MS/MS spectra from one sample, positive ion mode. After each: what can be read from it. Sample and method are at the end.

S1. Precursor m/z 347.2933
95.086 / 999 (C7H11+)
109.101 / 870 (C8H13+)
121.101 / 706 (C9H13+)
107.086 / 554 (C8H11+)
81.070 / 545 (C6H9+)
133.101 / 458 (C10H13+)
93.070 / 438 (C7H9+)
203.179 / 369 (C15H23+)
147.117 / 342 (C11H15+)
105.070 / 283 (C8H9+)
123.117 / 281 (C9H15+)
347.298 / 279 (precursor)
119.086 / 274 (C9H11+)
161.133 / 271 (C12H17+)
209.153 / 256 (C13H21O2+)
173.132 / 252 (C13H17+)
149.133 / 247 (C11H17+)
189.164 / 207 (C14H21+)
135.117 / 204 (C10H15+)
329.285 / 185 (C23H37O+ (loss of H2O))
191.143 / 180 (C13H19O+)
198.127 / 174
163.148 / 160 (C12H19+)
151.112 / 138 (C10H15O+)
139.111 / 131 (C9H15O+)
201.164 / 130 (C15H21+)
311.272 / 129 (C23H35+ (loss of 2 H2O))
79.055 / 128 (C6H7+)
159.117 / 124 (C12H15+)
175.148 / 124 (C13H19+)
145.101 / 123 (C11H13+)
131.086 / 119 (C10H11+)
207.175 / 118 (C14H23O+)
187.148 / 107 (C14H19+)
90.977 / 104
83.086 / 103 (C6H11+)
Assignment: The ion is C23H39O2+. Confidence 0.99. Retention time: 5.0 min.

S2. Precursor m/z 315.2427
219.174 / 999 (C15H23O+ (loss of C5H8N2))
97.076 / 530 (C5H9N2+)
315.243 / 118 (precursor)
203.143 / 42 (C14H19O+)
Assignment: Tentative composition C20H31N2O+. Likely class: Benzene and substituted derivatives. Confidence 0.82. Retention time: 5.1 min.

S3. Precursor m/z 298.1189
284.103 / 999 (C15H14N3O3+ (loss of CH2))
256.108 / 616 (C14H14N3O2+ (loss of C2H2O))
196.087 / 489 (C12H10N3+)
298.119 / 475 (precursor)
179.060 / 206 (C12H7N2+)
203.179 / 151
91.055 / 109 (C7H7+)
239.081 / 100 (C14H11N2O2+ (loss of C2H5NO))
197.071 / 69 (C12H9N2O+)
96.045 / 65 (C5H6NO+)
242.092 / 62 (C13H12N3O2+ (loss of C3H4O))
238.097 / 37
102.128 / 27
203.144 / 26
95.086 / 26
107.049 / 25
119.049 / 24
169.076 / 24
156.068 / 22
Assignment: Likely formula C16H15N3O3 ([M+H]+, ion C16H16N3O3+). Likely class: Harmala alkaloids. Confidence 0.99. Retention time: 5.1 min.
Ranked candidates for C16H15N3O3 [M+H]+: COC(=O)c1cc2c([nH]c3ccccc32)c(CNC(C)=O)n1 (in silico) 16% | COC(=O)c1cc2c([nH]c3ccc(NC(C)=O)cc32)c(C)n1 10% | COC(=O)c1cc(C#CCNC(C)=O)c2cccc(N)c2n1 4% | not listed 70%

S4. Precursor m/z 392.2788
392.279 / 999 (precursor)
161.096 / 843 (C11H13O+)
175.112 / 425 (C12H15O+)
189.127 / 258 (C13H17O+)
147.080 / 208 (C10H11O+)
245.190 / 129 (C17H25O+)
87.045 / 97 (C4H7O2+)
105.070 / 91 (C8H9+)
133.101 / 64 (C10H13+)
119.086 / 61 (C9H11+)
151.076 / 54 (C9H11O2+)
146.081 / 52 (C6H12NO3+)
195.102 / 51 (C11H15O3+)
147.117 / 51 (C11H15+)
203.143 / 45 (C14H19O+)
332.258 / 44 (C21H34NO2+ (loss of C2H4O2))
196.105 / 40
91.055 / 39 (C7H7+)
161.132 / 38 (C12H17+)
107.086 / 38 (C8H11+)
133.065 / 35 (C9H9O+)
306.243 / 34 (C19H32NO2+ (loss of C4H6O2))
165.091 / 33
163.111 / 32
157.101 / 30
149.023 / 27
171.117 / 24
135.080 / 24
197.117 / 21
149.096 / 21
121.101 / 20
145.101 / 20
93.070 / 20
177.128 / 19
227.180 / 19
198.120 / 19
Assignment: Tentative composition C23H38NO4+. Another ion of the same compound would help confirm this. Confidence 0.59. Retention time: 5.1 min.

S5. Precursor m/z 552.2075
149.023 / 999 (C8H5O3+)
193.049 / 591 (C10H9O4+)
281.102 / 433 (C14H17O6+)
89.060 / 283 (C4H9O2+)
237.076 / 211 (C12H13O5+)
133.086 / 68 (C6H13O3+)
473.144 / 52 (C24H25O10+ (loss of C2H9NO2))
429.118 / 41
517.170 / 21
Assignment: Likely formula C26H30O12 ([M+NH4]+, ion C26H34NO12+). Likely class: Carboxylic acids and derivatives. Confidence 0.99. Retention time: 5.2 min.

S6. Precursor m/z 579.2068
149.023 / 999 (C8H5O3+)
89.060 / 332 (C4H9O2+)
193.049 / 327 (C10H9O4+)
281.102 / 139 (C14H17O6+)
473.144 / 128 (C24H25O10+)
237.076 / 116 (C12H13O5+)
133.086 / 47 (C6H13O3+)
Assignment: Likely formula C28H34O13 ([M+H]+, ion C28H35O13+). Confidence 0.97. Retention time: 5.2 min.
Ranked candidates for C28H34O13 [M+H]+: O=C(OCCOCCO)c1ccccc1C(=O)OCCOCCOC(=O)c1ccccc1C(=O)OCCOCCO 25% | not listed 75%

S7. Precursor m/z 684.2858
149.023 / 999 (C8H5O3+)
89.060 / 874 (C4H9O2+)
193.049 / 492 (C10H9O4+)
473.144 / 298
133.086 / 288 (C6H13O3+)
281.102 / 245 (C14H17O6+)
237.076 / 224 (C12H13O5+)
325.128 / 183 (C16H21O7+)
177.112 / 171 (C8H17O4+)
561.196 / 59
517.169 / 21
Assignment: Likely formula C32H42O15 ([M+NH4]+, ion C32H46NO15+). Likely class: Benzene and substituted derivatives. Confidence 0.95. Retention time: 5.2 min.
Ranked candidates for C32H42O15 [M+NH4]+: O=C(OCCOCCO)c1ccccc1C(=O)OCCOCCOC(=O)c1ccccc1C(=O)OCCOCCOCCOCCO (in silico) 16% | not listed 84%

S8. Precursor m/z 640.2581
149.023 / 999 (C8H5O3+)
89.060 / 637 (C4H9O2+)
193.049 / 461 (C10H9O4+)
133.086 / 423 (C6H13O3+)
281.102 / 371 (C14H17O6+)
237.076 / 226 (C12H13O5+)
473.144 / 177
517.171 / 95
325.127 / 57 (C16H21O7+)
177.112 / 32
263.091 / 24
Assignment: Likely formula C30H38O14 ([M+NH4]+, ion C30H42NO14+). Confidence 0.91. Retention time: 5.2 min.

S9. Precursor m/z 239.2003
203.179 / 999 (C15H23+ (loss of 2 H2O))
95.086 / 301 (C7H11+)
147.117 / 298
198.120 / 262
109.101 / 187 (C8H13+)
107.086 / 184 (C8H11+)
119.086 / 173 (C9H11+)
81.070 / 151 (C6H9+)
105.070 / 148 (C8H9+)
161.132 / 138 (C12H17+ (loss of C3H10O2))
133.101 / 116
221.190 / 104 (C15H25O+ (loss of H2O))
175.148 / 101 (C13H19+ (loss of C2H8O2))
163.148 / 89 (C12H19+ (loss of C3H8O2))
93.070 / 70 (C7H9+)
121.101 / 69 (C9H13+)
135.117 / 65 (C10H15+)
123.117 / 63 (C9H15+)
197.117 / 52
177.164 / 24
Assignment: Likely formula C15H26O2 ([M+H]+, ion C15H27O2+). Confidence 0.96. Retention time: 5.3 min.

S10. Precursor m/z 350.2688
350.269 / 999 (precursor)
175.112 / 513 (C12H15O+)
161.096 / 400 (C11H13O+)
118.086 / 390 (C5H12NO2+)
309.151 / 276
189.127 / 206 (C13H17O+)
147.080 / 177 (C10H11O+)
233.190 / 104 (C16H25O+)
149.096 / 88 (C10H13O+)
87.045 / 88 (C4H7O2+)
245.191 / 83 (C17H25O+)
105.070 / 71 (C8H9+)
104.071 / 69 (C4H10NO2+)
163.112 / 69 (C11H15O+)
219.175 / 48 (C15H23O+)
133.101 / 46 (C10H13+)
86.061 / 45 (C4H8NO+)
177.127 / 45 (C12H17O+)
90.977 / 43
121.065 / 43 (C8H9O+)
203.143 / 42 (C14H19O+)
119.086 / 40 (C9H11+)
111.044 / 39 (C6H7O2+)
240.160 / 39 (C13H22NO3+)
194.154 / 39 (C12H20NO+)
139.039 / 37 (C7H7O3+)
135.081 / 32 (C9H11O+)
151.075 / 32 (C9H11O2+)
161.133 / 31 (C12H17+)
157.101 / 26 (C12H13+)
121.102 / 25 (C9H13+)
147.117 / 24 (C11H15+)
165.091 / 23 (C10H13O2+)
227.180 / 23
83.050 / 22 (C5H7O+)
247.206 / 22 (C17H27O+)
Assignment: Tentative composition C21H36NO3+. Confidence 0.88. Retention time: 5.4 min.

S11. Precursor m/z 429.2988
429.301 / 999 (precursor)
411.289 / 616 (C27H39O3+ (loss of H2O))
269.189 / 142 (C19H25O+)
213.163 / 128 (C16H21+)
125.096 / 112 (C8H13O+)
313.216 / 99 (C21H29O2+)
393.278 / 72 (C27H37O2+ (loss of 2 H2O))
161.108 / 67
315.232 / 63 (C21H31O2+)
145.101 / 63 (C11H13+)
157.102 / 61 (C12H13+)
211.149 / 60 (C16H19+)
295.206 / 52 (C21H27O+)
81.071 / 51 (C6H9+)
121.065 / 49 (C8H9O+)
107.086 / 49 (C8H11+)
109.065 / 45 (C7H9O+)
119.086 / 44 (C9H11+)
287.201 / 43 (C19H27O2+)
95.086 / 42 (C7H11+)
133.101 / 42 (C10H13+)
185.133 / 41 (C14H17+)
251.180 / 41 (C19H23+)
85.065 / 40 (C5H9O+)
137.096 / 40 (C9H13O+)
131.086 / 40 (C10H11+)
304.751 / 39
105.070 / 39 (C8H9+)
304.722 / 39
109.102 / 38 (C8H13+)
147.117 / 36 (C11H15+)
375.267 / 36 (C27H35O+ (loss of 3 H2O))
229.158 / 35 (C16H21O+)
159.116 / 33 (C12H15+)
123.081 / 32 (C8H11O+)
91.055 / 31 (C7H7+)
Assignment: Tentative composition C27H41O4+. Confidence 0.84. Retention time: 5.6 min.

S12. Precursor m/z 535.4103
481.378 / 999 (C31H49N2O2+ (loss of 3 H2O))
145.133 / 820 (C7H17N2O+)
499.389 / 335 (C31H51N2O3+ (loss of 2 H2O))
337.252 / 234
128.107 / 223 (C7H14NO+)
86.097 / 201
535.410 / 158 (precursor)
517.400 / 150 (C31H53N2O4+ (loss of H2O))
227.176 / 122 (C12H23N2O2+)
319.242 / 121
209.132 / 59 (C16H17+)
213.164 / 54 (C16H21+)
227.144 / 40 (C16H19O+)
199.147 / 35
241.194 / 27
463.368 / 26
422.342 / 26
439.369 / 25
145.102 / 23 (C11H13+)
255.174 / 21
295.242 / 21
159.117 / 20 (C12H15+)
Assignment: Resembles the [M+H]+ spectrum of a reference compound (CC(C)CNC(=O)CCC(C)C1CCC2C3C(O)CC4CC(O)CCC4(C)C3CC(O)C12C, m/z 464.3734); the precursor differs by +C3H5NO. 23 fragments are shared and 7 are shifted. Ion C31H55N2O5+, neutral C31H54N2O5. Treat the relationship as a lead only. Retention time: 5.6 min.

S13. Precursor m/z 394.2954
148.097 / 999 (C6H14NO3+)
88.076 / 230 (C4H10NO+)
87.045 / 227 (C4H7O2+)
394.295 / 135 (precursor)
149.096 / 116 (C10H13O+)
247.205 / 73 (C17H27O+)
163.112 / 63 (C11H15O+)
177.127 / 29
121.065 / 29
135.080 / 28
Assignment: Tentative composition C23H40NO4+. Confidence 0.86. Retention time: 5.6 min.

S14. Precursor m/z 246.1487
228.138 / 999 (C15H18NO+ (loss of H2O))
200.107 / 702 (C13H14NO+ (loss of C2H6O))
160.076 / 659 (C10H10NO+ (loss of C5H10O))
246.149 / 628 (precursor)
178.086 / 329 (C10H12NO2+ (loss of C5H8))
200.143 / 237 (C14H18N+ (loss of CH2O2))
172.075 / 204 (C11H10NO+ (loss of C4H10O))
177.078 / 166 (C10H11NO2+•)
132.081 / 155 (C9H10N+)
188.143 / 143 (C13H18N+ (loss of C2H2O2))
218.154 / 141 (C14H20NO+ (loss of CO))
159.068 / 109 (C10H9NO+•)
172.112 / 103 (C12H14N+ (loss of C3H6O2))
174.128 / 87 (C12H16N+ (loss of C3H4O2))
190.086 / 61 (C11H12NO2+ (loss of C4H8))
146.060 / 59 (C9H8NO+)
144.081 / 45 (C10H10N+)
158.060 / 42 (C10H8NO+ (loss of C5H12O))
120.081 / 39
185.084 / 29
161.120 / 29
130.065 / 24
157.088 / 21
Assignment: Likely formula C15H19NO2 ([M+H]+, ion C15H20NO2+). Confidence 0.96. Retention time: 5.7 min.

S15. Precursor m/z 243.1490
130.065 / 999 (C9H8N+)
175.086 / 515 (C10H11N2O+ (loss of C5H8))
198.127 / 239 (C14H16N+ (loss of CH3NO))
158.060 / 161 (C10H8NO+ (loss of C5H11N))
170.060 / 65 (C11H8NO+ (loss of C4H11N))
187.086 / 49 (C11H11N2O+ (loss of C4H8))
159.091 / 36
Assignment: Likely formula C15H18N2O ([M+H]+, ion C15H19N2O+). Likely class: Indoles and derivatives. Confidence 0.99. Retention time: 5.7 min.
Ranked candidates for C15H18N2O [M+H]+: 2-(1H-indol-3-yl)-N-(3-methylbut-2-enyl)acetamide, CC(C)=CCNC(=O)Cc1c[nH]c2ccccc12 22% | CC(C)=CCn1cc(CC(N)=O)c2ccccc21 (in silico) 14% | not listed 64%

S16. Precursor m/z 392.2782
392.279 / 999 (precursor)
161.096 / 914 (C11H13O+)
175.112 / 575 (C12H15O+)
189.127 / 271 (C13H17O+)
147.080 / 245 (C10H11O+)
245.190 / 163 (C17H25O+)
105.070 / 96 (C8H9+)
133.101 / 71 (C10H13+)
119.086 / 63 (C9H11+)
203.143 / 61 (C14H19O+)
146.081 / 51 (C6H12NO3+)
87.045 / 50 (C4H7O2+)
151.075 / 49 (C9H11O2+)
147.117 / 48 (C11H15+)
133.065 / 48 (C9H9O+)
91.055 / 46 (C7H7+)
161.132 / 34
107.086 / 32
165.091 / 31
171.117 / 30
157.101 / 28
227.179 / 27
177.128 / 21
121.101 / 20
185.133 / 20
332.258 / 19
159.117 / 19
93.070 / 19
Assignment: The ion is best explained as C23H38NO4+. Retention time: 5.7 min.

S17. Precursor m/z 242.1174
196.112 / 999 (C14H14N+ (loss of CH2O2))
200.201 / 152
242.117 / 151 (precursor)
197.117 / 56
194.096 / 53 (C14H12N+ (loss of CH4O2))
181.089 / 50
182.096 / 48 (C13H12N+ (loss of C2H4O2))
168.081 / 35
200.070 / 22
Assignment: Likely formula C15H15NO2 ([M+H]+, ion C15H16NO2+). Confidence 0.94. Retention time: 5.8 min.

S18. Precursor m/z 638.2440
87.045 / 999 (C4H7O2+)
149.023 / 519 (C8H5O3+)
131.070 / 187 (C6H11O3+)
323.112 / 161 (C16H19O7+)
89.060 / 160 (C4H9O2+)
193.049 / 159 (C10H9O4+)
473.144 / 103 (C24H25O10+)
281.102 / 66 (C14H17O6+)
237.075 / 58 (C12H13O5+)
279.086 / 46 (C14H15O6+)
Assignment: Likely formula C30H36O14 ([M+NH4]+, ion C30H40NO14+). Confidence 0.90. Retention time: 5.9 min.
Ranked candidates for C30H36O14 [M+NH4]+: CC(=O)OCCOCCOC(=O)c1ccccc1C(=O)OCCOCCOC(=O)c1ccccc1C(=O)OCCOCCO (in silico) 15% | not listed 85%

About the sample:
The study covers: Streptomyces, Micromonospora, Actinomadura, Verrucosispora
Acquired on: Q Exactive
Strain: PTE-023
Material: bacterial culture crude extract
Time: 7 days
Method: Q Exactive, C18, positive mode
Medium: medium A1
Extract: ethyl acetate
Title: Bacterial extracts from Spur Estremadura
Repository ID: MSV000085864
